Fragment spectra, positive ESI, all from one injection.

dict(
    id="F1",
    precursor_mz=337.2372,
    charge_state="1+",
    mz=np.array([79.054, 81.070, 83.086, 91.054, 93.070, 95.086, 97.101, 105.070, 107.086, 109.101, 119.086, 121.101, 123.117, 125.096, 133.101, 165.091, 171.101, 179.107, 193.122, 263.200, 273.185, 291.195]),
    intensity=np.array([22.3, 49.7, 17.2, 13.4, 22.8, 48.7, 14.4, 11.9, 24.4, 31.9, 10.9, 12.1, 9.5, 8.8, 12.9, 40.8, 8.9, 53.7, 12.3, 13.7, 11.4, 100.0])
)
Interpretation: Ion formula C20H33O4+; adduct and structure open. Estimated probability 1.00. tR 13.4 min.
Assigned peaks: m/z 291.195 C18H27O3+ (C2H6O lost); m/z 273.185 C18H25O2+ (C2H8O2 lost); m/z 263.200 C17H27O2+ (C3H6O2 lost); m/z 193.122 C12H17O2+ (C8H16O2 lost); m/z 179.107 C11H15O2+ (C9H18O2 lost); m/z 171.101 C9H15O3+ (C11H18O lost); m/z 165.091 C10H13O2+ (C10H20O2 lost); m/z 133.101 C10H13+; m/z 125.096 C8H13O+; m/z 123.117 C9H15+; m/z 121.101 C9H13+; m/z 119.086 C9H11+; m/z 109.101 C8H13+; m/z 107.086 C8H11+; m/z 105.070 C8H9+; m/z 97.101 C7H13+; m/z 95.086 C7H11+; m/z 93.070 C7H9+; m/z 91.054 C7H7+; m/z 83.086 C6H11+; m/z 81.070 C6H9+; m/z 79.054 C6H7+

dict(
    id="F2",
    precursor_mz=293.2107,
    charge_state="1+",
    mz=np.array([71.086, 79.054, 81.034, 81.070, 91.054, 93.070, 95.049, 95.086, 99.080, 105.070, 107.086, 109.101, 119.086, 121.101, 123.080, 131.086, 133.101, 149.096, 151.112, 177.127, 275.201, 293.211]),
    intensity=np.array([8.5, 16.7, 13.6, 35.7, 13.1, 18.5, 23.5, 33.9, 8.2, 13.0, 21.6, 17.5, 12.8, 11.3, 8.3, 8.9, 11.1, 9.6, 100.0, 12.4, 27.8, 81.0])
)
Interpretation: Ion formula C18H29O3+; adduct and structure open. Estimated probability 1.00. tR 13.4 min.
Assigned peaks: m/z 293.211 C18H29O3+ precursor; m/z 275.201 C18H27O2+ (H2O lost); m/z 177.127 C12H17O+ (C6H12O2 lost); m/z 151.112 C10H15O+ (C8H14O2 lost); m/z 149.096 C10H13O+ (C8H16O2 lost); m/z 133.101 C10H13+ (C8H16O3 lost); m/z 131.086 C10H11+ (C8H18O3 lost); m/z 123.080 C8H11O+ (C10H18O2 lost); m/z 121.101 C9H13+ (C9H16O3 lost); m/z 119.086 C9H11+ (C9H18O3 lost); m/z 109.101 C8H13+ (C10H16O3 lost); m/z 107.086 C8H11+ (C10H18O3 lost); m/z 105.070 C8H9+ (C10H20O3 lost); m/z 99.080 C6H11O+ (C12H18O2 lost); m/z 95.086 C7H11+ (C11H18O3 lost); m/z 95.049 C6H7O+ (C12H22O2 lost); m/z 93.070 C7H9+; m/z 91.054 C7H7+; m/z 81.070 C6H9+; m/z 81.034 C5H5O+; m/z 79.054 C6H7+; m/z 71.086 C5H11+

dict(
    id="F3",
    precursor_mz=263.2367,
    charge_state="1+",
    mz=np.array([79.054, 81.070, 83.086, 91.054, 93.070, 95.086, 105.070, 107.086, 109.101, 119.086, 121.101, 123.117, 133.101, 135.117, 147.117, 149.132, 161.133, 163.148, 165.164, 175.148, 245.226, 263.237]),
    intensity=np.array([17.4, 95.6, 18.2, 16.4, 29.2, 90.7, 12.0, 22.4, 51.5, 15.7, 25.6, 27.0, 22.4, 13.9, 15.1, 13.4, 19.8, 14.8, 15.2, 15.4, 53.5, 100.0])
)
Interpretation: Ion formula C18H31O+; adduct and structure open. Class: Fatty Acyls. Estimated probability 1.00. tR 13.4 min.
Assigned peaks: m/z 263.237 C18H31O+ precursor; m/z 245.226 C18H29+ (H2O lost); m/z 175.148 C13H19+ (C5H12O lost); m/z 165.164 C12H21+ (C6H10O lost); m/z 163.148 C12H19+ (C6H12O lost); m/z 161.133 C12H17+ (C6H14O lost); m/z 149.132 C11H17+ (C7H14O lost); m/z 147.117 C11H15+ (C7H16O lost); m/z 135.117 C10H15+ (C8H16O lost); m/z 133.101 C10H13+ (C8H18O lost); m/z 123.117 C9H15+ (C9H16O lost); m/z 121.101 C9H13+ (C9H18O lost); m/z 119.086 C9H11+ (C9H20O lost); m/z 109.101 C8H13+ (C10H18O lost); m/z 107.086 C8H11+ (C10H20O lost); m/z 105.070 C8H9+ (C10H22O lost); m/z 95.086 C7H11+ (C11H20O lost); m/z 93.070 C7H9+ (C11H22O lost); m/z 91.054 C7H7+ (C11H24O lost); m/z 83.086 C6H11+ (C12H20O lost); m/z 81.070 C6H9+ (C12H22O lost); m/z 79.054 C6H7+ (C12H24O lost)

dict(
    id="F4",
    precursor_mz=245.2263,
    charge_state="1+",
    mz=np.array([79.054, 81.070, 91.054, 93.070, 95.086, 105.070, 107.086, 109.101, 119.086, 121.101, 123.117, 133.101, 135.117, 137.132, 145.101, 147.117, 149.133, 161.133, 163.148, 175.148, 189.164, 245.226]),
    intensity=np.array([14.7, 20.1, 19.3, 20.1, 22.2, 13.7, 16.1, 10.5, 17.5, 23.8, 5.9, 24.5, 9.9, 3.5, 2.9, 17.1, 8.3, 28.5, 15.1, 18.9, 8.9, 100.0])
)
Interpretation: Ion formula C18H29+; adduct and structure open. Estimated probability 1.00. tR 13.5 min.
Assigned peaks: m/z 245.226 C18H29+ precursor; m/z 189.164 C14H21+ (C4H8 lost); m/z 175.148 C13H19+ (C5H10 lost); m/z 163.148 C12H19+ (C6H10 lost); m/z 161.133 C12H17+ (C6H12 lost); m/z 149.133 C11H17+ (C7H12 lost); m/z 147.117 C11H15+ (C7H14 lost); m/z 145.101 C11H13+ (C7H16 lost); m/z 137.132 C10H17+ (C8H12 lost); m/z 135.117 C10H15+ (C8H14 lost); m/z 133.101 C10H13+ (C8H16 lost); m/z 123.117 C9H15+ (C9H14 lost); m/z 121.101 C9H13+ (C9H16 lost); m/z 119.086 C9H11+ (C9H18 lost); m/z 109.101 C8H13+ (C10H16 lost); m/z 107.086 C8H11+ (C10H18 lost); m/z 105.070 C8H9+ (C10H20 lost); m/z 95.086 C7H11+ (C11H18 lost); m/z 93.070 C7H9+ (C11H20 lost); m/z 91.054 C7H7+ (C11H22 lost); m/z 81.070 C6H9+ (C12H20 lost); m/z 79.054 C6H7+ (C12H22 lost)

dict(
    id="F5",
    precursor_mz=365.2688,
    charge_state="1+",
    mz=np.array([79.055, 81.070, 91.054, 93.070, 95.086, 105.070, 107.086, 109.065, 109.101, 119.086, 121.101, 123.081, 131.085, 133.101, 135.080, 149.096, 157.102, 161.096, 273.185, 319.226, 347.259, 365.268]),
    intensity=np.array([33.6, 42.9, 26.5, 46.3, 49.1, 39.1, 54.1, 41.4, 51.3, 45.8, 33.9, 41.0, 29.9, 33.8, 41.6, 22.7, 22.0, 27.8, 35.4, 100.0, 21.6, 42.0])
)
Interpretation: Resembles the [M+H]+ spectrum of 5-[5-(acetyloxymethyl)-1,2,4a-trimethyl-7-oxo-3,4,8,8a-tetrahydro-2H-naphthalen-1-yl]-3-methylpentanoic acid (CC(=O)OCC1=CC(=O)CC2C1(C)CCC(C)C2(C)CCC(C)CC(=O)O, m/z 379.2479); the precursor differs by +H2 -O. 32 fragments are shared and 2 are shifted. So [M+H]+ of C22H36O4. The link is tentative. tR 13.5 min.
Assigned peaks: m/z 365.268 C22H37O4+ precursor; m/z 161.096 C11H13O+; m/z 157.102 C12H13+; m/z 149.096 C10H13O+; m/z 135.080 C9H11O+; m/z 133.101 C10H13+; m/z 131.085 C10H11+; m/z 123.081 C8H11O+; m/z 121.101 C9H13+; m/z 119.086 C9H11+; m/z 109.101 C8H13+; m/z 109.065 C7H9O+; m/z 107.086 C8H11+; m/z 105.070 C8H9+; m/z 95.086 C7H11+; m/z 93.070 C7H9+; m/z 91.054 C7H7+; m/z 81.070 C6H9+; m/z 79.055 C6H7+

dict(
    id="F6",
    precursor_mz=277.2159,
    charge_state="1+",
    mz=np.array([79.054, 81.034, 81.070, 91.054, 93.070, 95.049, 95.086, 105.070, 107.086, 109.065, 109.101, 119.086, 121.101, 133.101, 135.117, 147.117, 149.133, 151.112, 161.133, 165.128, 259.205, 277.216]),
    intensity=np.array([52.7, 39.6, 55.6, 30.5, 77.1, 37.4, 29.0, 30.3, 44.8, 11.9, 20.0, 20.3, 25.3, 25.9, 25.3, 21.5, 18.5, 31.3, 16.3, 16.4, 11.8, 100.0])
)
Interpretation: Ion formula C18H29O2+; adduct and structure open. Estimated probability 1.00. tR 13.5 min.
Assigned peaks: m/z 277.216 C18H29O2+ precursor; m/z 259.205 C18H27O+ (H2O lost); m/z 165.128 C11H17O+ (C7H12O lost); m/z 161.133 C12H17+ (C6H12O2 lost); m/z 151.112 C10H15O+ (C8H14O lost); m/z 149.133 C11H17+ (C7H12O2 lost); m/z 147.117 C11H15+ (C7H14O2 lost); m/z 135.117 C10H15+ (C8H14O2 lost); m/z 133.101 C10H13+ (C8H16O2 lost); m/z 121.101 C9H13+ (C9H16O2 lost); m/z 119.086 C9H11+ (C9H18O2 lost); m/z 109.101 C8H13+ (C10H16O2 lost); m/z 109.065 C7H9O+ (C11H20O lost); m/z 107.086 C8H11+ (C10H18O2 lost); m/z 105.070 C8H9+ (C10H20O2 lost); m/z 95.086 C7H11+ (C11H18O2 lost); m/z 95.049 C6H7O+ (C12H22O lost); m/z 93.070 C7H9+ (C11H20O2 lost); m/z 91.054 C7H7+ (C11H22O2 lost); m/z 81.070 C6H9+ (C12H20O2 lost); m/z 81.034 C5H5O+ (C13H24O lost); m/z 79.054 C6H7+ (C12H22O2 lost)

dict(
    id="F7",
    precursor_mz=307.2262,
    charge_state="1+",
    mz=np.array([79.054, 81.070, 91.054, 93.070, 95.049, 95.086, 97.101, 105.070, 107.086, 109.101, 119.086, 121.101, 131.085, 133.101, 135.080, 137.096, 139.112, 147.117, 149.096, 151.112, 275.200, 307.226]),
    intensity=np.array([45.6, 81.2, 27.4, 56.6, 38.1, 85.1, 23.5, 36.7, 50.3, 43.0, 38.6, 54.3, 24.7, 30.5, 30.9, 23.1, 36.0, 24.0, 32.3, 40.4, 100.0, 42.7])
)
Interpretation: Ion formula C19H31O3+; adduct and structure open. Estimated probability 1.00. tR 13.5 min.
Assigned peaks: m/z 307.226 C19H31O3+ precursor; m/z 275.200 C18H27O2+ (CH4O lost); m/z 151.112 C10H15O+ (C9H16O2 lost); m/z 149.096 C10H13O+ (C9H18O2 lost); m/z 147.117 C11H15+ (C8H16O3 lost); m/z 139.112 C9H15O+ (C10H16O2 lost); m/z 137.096 C9H13O+ (C10H18O2 lost); m/z 135.080 C9H11O+ (C10H20O2 lost); m/z 133.101 C10H13+ (C9H18O3 lost); m/z 131.085 C10H11+ (C9H20O3 lost); m/z 121.101 C9H13+ (C10H18O3 lost); m/z 119.086 C9H11+ (C10H20O3 lost); m/z 109.101 C8H13+ (C11H18O3 lost); m/z 107.086 C8H11+; m/z 105.070 C8H9+; m/z 97.101 C7H13+; m/z 95.086 C7H11+; m/z 95.049 C6H7O+; m/z 93.070 C7H9+; m/z 91.054 C7H7+; m/z 81.070 C6H9+; m/z 79.054 C6H7+

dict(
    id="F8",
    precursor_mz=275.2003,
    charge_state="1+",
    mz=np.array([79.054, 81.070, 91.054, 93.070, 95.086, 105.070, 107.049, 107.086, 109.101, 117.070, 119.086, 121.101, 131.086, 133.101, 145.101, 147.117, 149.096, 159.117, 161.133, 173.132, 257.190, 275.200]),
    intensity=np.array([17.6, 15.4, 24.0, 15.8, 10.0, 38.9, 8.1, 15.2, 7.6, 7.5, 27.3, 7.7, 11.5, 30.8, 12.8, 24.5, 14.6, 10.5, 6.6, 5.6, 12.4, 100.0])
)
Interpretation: Ion formula C18H27O2+; adduct and structure open. Estimated probability 1.00. tR 13.5 min.
Assigned peaks: m/z 275.200 C18H27O2+ precursor; m/z 257.190 C18H25O+ (H2O lost); m/z 173.132 C13H17+ (C5H10O2 lost); m/z 161.133 C12H17+ (C6H10O2 lost); m/z 159.117 C12H15+ (C6H12O2 lost); m/z 149.096 C10H13O+ (C8H14O lost); m/z 147.117 C11H15+ (C7H12O2 lost); m/z 145.101 C11H13+ (C7H14O2 lost); m/z 133.101 C10H13+ (C8H14O2 lost); m/z 131.086 C10H11+ (C8H16O2 lost); m/z 121.101 C9H13+ (C9H14O2 lost); m/z 119.086 C9H11+ (C9H16O2 lost); m/z 117.070 C9H9+ (C9H18O2 lost); m/z 109.101 C8H13+ (C10H14O2 lost); m/z 107.086 C8H11+ (C10H16O2 lost); m/z 107.049 C7H7O+ (C11H20O lost); m/z 105.070 C8H9+ (C10H18O2 lost); m/z 95.086 C7H11+ (C11H16O2 lost); m/z 93.070 C7H9+ (C11H18O2 lost); m/z 91.054 C7H7+ (C11H20O2 lost); m/z 81.070 C6H9+ (C12H18O2 lost); m/z 79.054 C6H7+ (C12H20O2 lost)

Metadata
Species: Solanum lycopersicum
Instrument: Q Exactive
Material: Seedling
Extract: methanol-water (1:1)
Time: 24h
Method: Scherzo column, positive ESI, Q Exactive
Title: Tomato Endophyte Positive Mode
